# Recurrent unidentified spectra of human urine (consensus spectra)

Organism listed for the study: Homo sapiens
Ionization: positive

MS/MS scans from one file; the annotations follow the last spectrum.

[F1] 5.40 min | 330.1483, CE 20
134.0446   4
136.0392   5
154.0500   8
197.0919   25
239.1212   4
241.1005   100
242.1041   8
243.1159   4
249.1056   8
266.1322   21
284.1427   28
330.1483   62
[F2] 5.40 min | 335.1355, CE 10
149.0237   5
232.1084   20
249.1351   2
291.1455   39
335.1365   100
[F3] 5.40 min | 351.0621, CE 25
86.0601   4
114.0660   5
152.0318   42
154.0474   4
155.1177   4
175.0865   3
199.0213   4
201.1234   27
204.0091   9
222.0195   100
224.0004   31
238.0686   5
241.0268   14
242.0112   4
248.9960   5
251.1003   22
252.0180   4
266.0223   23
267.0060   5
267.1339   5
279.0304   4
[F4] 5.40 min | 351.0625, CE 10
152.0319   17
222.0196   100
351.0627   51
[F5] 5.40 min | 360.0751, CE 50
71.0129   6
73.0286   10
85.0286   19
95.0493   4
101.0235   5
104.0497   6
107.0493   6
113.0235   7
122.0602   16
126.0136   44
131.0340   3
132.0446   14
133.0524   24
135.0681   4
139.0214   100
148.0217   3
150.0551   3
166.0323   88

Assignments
F1 (330.1483): Ion formula C14H24N3O4S+; adduct and structure open.
Annotated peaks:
  134.0446: C4H8NO4+
  136.0392: C7H6NO2+
  154.0500: C7H8NO3+
  197.0919: C9H13N2O3+
  239.1212: C12H19N2OS+
  241.1005: C11H17N2O2S+
  249.1056: C13H17N2OS+
  266.1322: C13H20N3OS+
  284.1427: C13H22N3O2S+
  330.1483: C14H24N3O4S+ (precursor)
F2 (335.1355): C15H19N4O5+; most likely C15H18N4O5 as [M+H]+. No structure assigned.
Annotated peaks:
  149.0237: C8H5O3+
  232.1084: C12H14N3O2+
  249.1351: C12H17N4O2+
  291.1455: C14H19N4O3+
  335.1365: C15H19N4O5+ (precursor)
F3 (351.0621): C13H16N2NaO6S+; most likely C13H16N2O6S as [M+Na]+. No structure assigned. Class: Carboxylic acids and derivatives. Another ion of the same compound would help confirm this. Confidence 0.91.
Annotated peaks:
  86.0601: C4H8NO+
  152.0318: C5H7NNaO3+
  204.0091: C8H7NNaO2S+
  222.0195: C8H9NNaO3S+
  238.0686: C9H13NNaO5+
  251.1003: C10H16N2NaO4+
  266.0223: C10H11NaO5S+•
  267.0060: C8H8N2NaO5S+
F4 (351.0625): C13H16N2NaO6S+; most likely C13H16N2O6S as [M+Na]+. No structure assigned. Another ion of the same compound would help confirm this. Confidence 0.91.
Annotated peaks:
  152.0319: C5H7NNaO3+
  222.0196: C8H9NNaO3S+
  351.0627: C13H16N2NaO6S+ (precursor)
F5 (360.0751): C14H18NO8S+; most likely C14H17NO8S as [M+H]+. No structure assigned.
Annotated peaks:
  71.0129: C3H3O2+
  73.0286: C3H5O2+
  85.0286: C4H5O2+
  101.0235: C4H5O3+
  104.0497: C7H6N+
  107.0493: C7H7O+
  113.0235: C5H5O3+
  122.0602: C7H8NO+
  126.0136: C6H6OS+•
  132.0446: C8H6NO+
  133.0524: C8H7NO+•
  139.0214: C7H7OS+
  166.0323: C8H8NOS+
